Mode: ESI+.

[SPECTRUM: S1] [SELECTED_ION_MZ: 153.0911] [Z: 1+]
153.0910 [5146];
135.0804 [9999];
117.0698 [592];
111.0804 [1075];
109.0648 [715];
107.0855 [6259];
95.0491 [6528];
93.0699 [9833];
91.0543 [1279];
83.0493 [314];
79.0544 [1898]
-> Ion formula C9H13O2+; adduct and structure open. Confidence 1.00. Retention 225 s.
Peak assignments: 117.0698: C9H9+ loss of 2 H2O | 111.0804: C7H11O+ loss of C2H2O | 109.0648: C7H9O+ loss of C2H4O | 107.0855: C8H11+ loss of CH2O2 | 95.0491: C6H7O+ loss of C3H6O | 93.0699: C7H9+ loss of C2H4O2 | 91.0543: C7H7+ loss of C2H6O2 | 79.0544: C6H7+ loss of C3H6O2

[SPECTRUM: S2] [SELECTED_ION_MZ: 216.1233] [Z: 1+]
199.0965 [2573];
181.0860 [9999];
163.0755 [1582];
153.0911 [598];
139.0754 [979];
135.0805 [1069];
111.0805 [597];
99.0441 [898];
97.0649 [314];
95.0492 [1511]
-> Ion formula C10H18NO4+; adduct and structure open. Confidence 1.00. Retention 226 s.
Peak assignments: 199.0965: C10H15O4+ loss of NH3 | 181.0860: C10H13O3+ loss of H2O + NH3 | 163.0755: C10H11O2+ loss of 2 H2O + NH3 | 111.0805: C7H11O+ | 99.0441: C5H7O2+ | 95.0492: C6H7O+

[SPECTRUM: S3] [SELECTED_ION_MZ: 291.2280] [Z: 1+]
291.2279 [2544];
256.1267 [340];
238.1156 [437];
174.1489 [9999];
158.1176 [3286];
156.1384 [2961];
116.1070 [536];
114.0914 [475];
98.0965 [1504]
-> C14H31N2O4+; most likely C14H30N2O4 as [M+H]+. No structure assigned. Class: Carboxylic acids and derivatives. Confidence 0.96. Retention 223 s.
Peak assignments: 291.2279: C14H31N2O4+ (precursor) | 174.1489: C9H20NO2+ | 158.1176: C8H16NO2+ | 156.1384: C9H18NO+ | 116.1070: C6H14NO+ | 114.0914: C6H12NO+ | 98.0965: C6H12N+

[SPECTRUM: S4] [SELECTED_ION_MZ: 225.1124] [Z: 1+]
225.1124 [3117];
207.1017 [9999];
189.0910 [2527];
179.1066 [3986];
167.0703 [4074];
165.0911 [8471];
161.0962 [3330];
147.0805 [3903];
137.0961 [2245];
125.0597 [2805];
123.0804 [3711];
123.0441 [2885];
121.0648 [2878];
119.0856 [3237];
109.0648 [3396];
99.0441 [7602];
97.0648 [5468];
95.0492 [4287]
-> Ion formula C12H17O4+; adduct and structure open. Confidence 1.00. Retention 224 s.
Peak assignments: 225.1124: C12H17O4+ (precursor) | 207.1017: C12H15O3+ loss of H2O | 189.0910: C12H13O2+ loss of 2 H2O | 179.1066: C11H15O2+ loss of CH2O2 | 167.0703: C9H11O3+ loss of C3H6O | 161.0962: C11H13O+ loss of CH2O2 + H2O | 147.0805: C10H11O+ loss of C2H6O3 | 123.0441: C7H7O2+ | 119.0856: C9H11+ | 109.0648: C7H9O+ | 99.0441: C5H7O2+ | 97.0648: C6H9O+ | 95.0492: C6H7O+

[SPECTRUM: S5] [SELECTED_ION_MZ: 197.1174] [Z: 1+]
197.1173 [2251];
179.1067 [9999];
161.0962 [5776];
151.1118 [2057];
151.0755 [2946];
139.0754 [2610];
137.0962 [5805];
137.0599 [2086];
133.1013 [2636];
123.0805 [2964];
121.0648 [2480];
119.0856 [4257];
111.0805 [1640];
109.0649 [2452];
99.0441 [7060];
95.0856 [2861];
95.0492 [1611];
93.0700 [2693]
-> Ion formula C11H17O3+; adduct and structure open. Confidence 1.00. Retention 224 s.
Peak assignments: 197.1173: C11H17O3+ (precursor) | 179.1067: C11H15O2+ loss of H2O | 161.0962: C11H13O+ loss of 2 H2O | 151.0755: C9H11O2+ loss of C2H6O | 137.0599: C8H9O2+ loss of C3H8O | 119.0856: C9H11+ loss of C2H6O3 | 111.0805: C7H11O+ loss of C4H6O2 | 109.0649: C7H9O+ loss of C4H8O2 | 99.0441: C5H7O2+ loss of C6H10O | 95.0856: C7H11+ | 95.0492: C6H7O+ | 93.0700: C7H9+

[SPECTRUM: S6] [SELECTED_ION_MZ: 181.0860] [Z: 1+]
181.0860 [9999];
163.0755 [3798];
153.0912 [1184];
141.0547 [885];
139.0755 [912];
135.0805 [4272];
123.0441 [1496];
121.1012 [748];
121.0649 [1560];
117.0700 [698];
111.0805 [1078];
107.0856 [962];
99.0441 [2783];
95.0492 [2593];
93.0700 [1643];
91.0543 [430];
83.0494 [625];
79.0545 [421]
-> Ion formula C10H13O3+; adduct and structure open. Confidence 1.00. Retention 226 s.
Peak assignments: 181.0860: C10H13O3+ (precursor) | 163.0755: C10H11O2+ loss of H2O | 141.0547: C7H9O3+ loss of C3H4 | 123.0441: C7H7O2+ loss of C3H6O | 117.0700: C9H9+ loss of CH2O2 + H2O | 111.0805: C7H11O+ loss of C3H2O2 | 107.0856: C8H11+ loss of C2H2O3 | 99.0441: C5H7O2+ loss of C5H6O | 95.0492: C6H7O+ loss of C4H6O2 | 93.0700: C7H9+ loss of C3H4O3 | 91.0543: C7H7+ loss of C3H6O3 | 83.0494: C5H7O+ loss of C5H6O2 | 79.0545: C6H7+

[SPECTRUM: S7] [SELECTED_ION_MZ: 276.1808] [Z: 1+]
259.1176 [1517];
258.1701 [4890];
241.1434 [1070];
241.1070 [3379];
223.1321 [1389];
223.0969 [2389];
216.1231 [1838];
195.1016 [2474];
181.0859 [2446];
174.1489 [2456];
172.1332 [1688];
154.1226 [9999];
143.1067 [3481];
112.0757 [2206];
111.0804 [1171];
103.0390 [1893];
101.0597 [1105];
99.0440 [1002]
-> Tentative composition C13H26NO5+. Confidence 0.79. Retention 224 s.
Peak assignments: 258.1701: C13H24NO4+ loss of H2O | 241.1434: C13H21O4+ loss of H2O + NH3 | 223.1321: C13H19O3+ loss of 2 H2O + NH3 | 216.1231: C10H18NO4+ loss of C3H8O | 195.1016: C11H15O3+ loss of C2H11NO2 | 181.0859: C10H13O3+ loss of C3H13NO2 | 174.1489: C9H20NO2+ | 172.1332: C9H18NO2+ | 154.1226: C9H16NO+ | 143.1067: C8H15O2+ | 112.0757: C6H10NO+ | 111.0804: C7H11O+ | 103.0390: C4H7O3+ | 101.0597: C5H9O2+ | 99.0440: C5H7O2+

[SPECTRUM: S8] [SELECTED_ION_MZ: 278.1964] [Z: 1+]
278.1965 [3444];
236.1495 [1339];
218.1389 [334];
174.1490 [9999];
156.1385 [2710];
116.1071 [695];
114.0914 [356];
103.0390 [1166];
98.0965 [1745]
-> Ion formula C13H28NO5+; adduct and structure open. Class: Carboxylic acids and derivatives. Confidence 0.97. Retention 225 s.
Peak assignments: 278.1965: C13H28NO5+ (precursor) | 236.1495: C10H22NO5+ loss of C3H6 | 174.1490: C9H20NO2+ | 156.1385: C9H18NO+ | 116.1071: C6H14NO+ | 103.0390: C4H7O3+ | 98.0965: C6H12N+

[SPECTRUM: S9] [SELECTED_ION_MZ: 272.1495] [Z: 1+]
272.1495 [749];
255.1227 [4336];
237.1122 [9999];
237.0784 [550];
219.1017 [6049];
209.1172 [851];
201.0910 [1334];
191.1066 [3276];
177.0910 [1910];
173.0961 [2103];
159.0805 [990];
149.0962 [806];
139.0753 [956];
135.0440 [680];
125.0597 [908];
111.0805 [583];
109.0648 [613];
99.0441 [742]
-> C13H22NO5+; most likely C13H18O5 as [M+NH4]+. No structure assigned. Confidence 0.95. Retention 224 s.
Peak assignments: 272.1495: C13H22NO5+ (precursor) | 255.1227: C13H19O5+ loss of NH3 | 237.1122: C13H17O4+ loss of H2O + NH3 | 219.1017: C13H15O3+ loss of 2 H2O + NH3 | 209.1172: C12H17O3+ loss of CH5NO2 | 201.0910: C13H13O2+ loss of H9NO3 | 191.1066: C12H15O2+ loss of CH7NO3 | 177.0910: C11H13O2+ loss of C2H9NO3 | 173.0961: C12H13O+ loss of CH9NO4 | 159.0805: C11H11O+ | 135.0440: C8H7O2+ | 111.0805: C7H11O+ | 109.0648: C7H9O+ | 99.0441: C5H7O2+

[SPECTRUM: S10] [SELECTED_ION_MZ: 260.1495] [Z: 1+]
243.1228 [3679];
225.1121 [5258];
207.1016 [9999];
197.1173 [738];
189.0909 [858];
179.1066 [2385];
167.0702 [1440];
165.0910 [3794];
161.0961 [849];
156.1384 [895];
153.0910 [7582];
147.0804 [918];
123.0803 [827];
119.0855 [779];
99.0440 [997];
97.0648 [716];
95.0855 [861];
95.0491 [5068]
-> Ion formula C12H22NO5+; adduct and structure open. Confidence 1.00. Retention 223 s.
Peak assignments: 243.1228: C12H19O5+ loss of NH3 | 225.1121: C12H17O4+ loss of H2O + NH3 | 207.1016: C12H15O3+ loss of 2 H2O + NH3 | 197.1173: C11H17O3+ loss of CH5NO2 | 189.0909: C12H13O2+ loss of H9NO3 | 179.1066: C11H15O2+ loss of CH7NO3 | 167.0702: C9H11O3+ loss of C3H11NO2 | 161.0961: C11H13O+ loss of CH9NO4 | 156.1384: C9H18NO+ | 147.0804: C10H11O+ | 119.0855: C9H11+ | 99.0440: C5H7O2+ | 97.0648: C6H9O+ | 95.0855: C7H11+ | 95.0491: C6H7O+

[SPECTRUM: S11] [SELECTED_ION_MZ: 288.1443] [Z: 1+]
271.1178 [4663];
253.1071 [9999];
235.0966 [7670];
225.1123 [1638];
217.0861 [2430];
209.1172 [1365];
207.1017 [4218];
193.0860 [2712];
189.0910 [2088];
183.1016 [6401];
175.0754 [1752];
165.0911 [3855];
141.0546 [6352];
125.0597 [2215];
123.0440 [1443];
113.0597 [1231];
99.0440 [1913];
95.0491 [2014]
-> C13H22NO6+; most likely C13H18O6 as [M+NH4]+. No structure assigned. Confidence 1.00. Retention 226 s.
Peak assignments: 271.1178: C13H19O6+ loss of NH3 | 253.1071: C13H17O5+ loss of H2O + NH3 | 235.0966: C13H15O4+ loss of 2 H2O + NH3 | 225.1123: C12H17O4+ loss of CH5NO2 | 217.0861: C13H13O3+ loss of H9NO3 | 209.1172: C12H17O3+ loss of CH5NO3 | 207.1017: C12H15O3+ loss of CH7NO3 | 193.0860: C11H13O3+ loss of C2H9NO3 | 189.0910: C12H13O2+ loss of CH9NO4 | 183.1016: C10H15O3+ | 175.0754: C11H11O2+ | 141.0546: C7H9O3+ | 123.0440: C7H7O2+ | 113.0597: C6H9O2+ | 99.0440: C5H7O2+ | 95.0491: C6H7O+

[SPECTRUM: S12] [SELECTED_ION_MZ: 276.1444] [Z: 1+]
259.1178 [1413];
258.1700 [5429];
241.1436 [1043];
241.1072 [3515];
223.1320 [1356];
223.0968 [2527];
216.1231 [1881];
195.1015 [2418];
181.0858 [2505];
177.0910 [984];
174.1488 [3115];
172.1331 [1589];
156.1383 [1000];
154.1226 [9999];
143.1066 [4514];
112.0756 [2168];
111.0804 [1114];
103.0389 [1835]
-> Ion formula C12H22NO6+; adduct and structure open. Confidence 1.00. Retention 225 s.
Peak assignments: 259.1178: C12H19O6+ loss of NH3 | 241.1072: C12H17O5+ loss of H2O + NH3 | 223.0968: C12H15O4+ loss of 2 H2O + NH3 | 216.1231: C10H18NO4+ loss of C2H4O2 | 195.1015: C11H15O3+ loss of CH7NO3 | 181.0858: C10H13O3+ loss of C2H9NO3 | 177.0910: C11H13O2+ loss of CH9NO4 | 174.1488: C9H20NO2+ | 172.1331: C9H18NO2+ | 156.1383: C9H18NO+ | 154.1226: C9H16NO+ | 143.1066: C8H15O2+ | 111.0804: C7H11O+ | 103.0389: C4H7O3+

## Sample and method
Source given for the study: environmental samples
MS platform: Q Exactive
Study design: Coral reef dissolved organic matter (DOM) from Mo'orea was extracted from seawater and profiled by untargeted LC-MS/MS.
Setting: coral reef, Mo'orea
Material: seawater DOM (PPL extract)
Method: Q Exactive LC-MS/MS, PPL extract
Study: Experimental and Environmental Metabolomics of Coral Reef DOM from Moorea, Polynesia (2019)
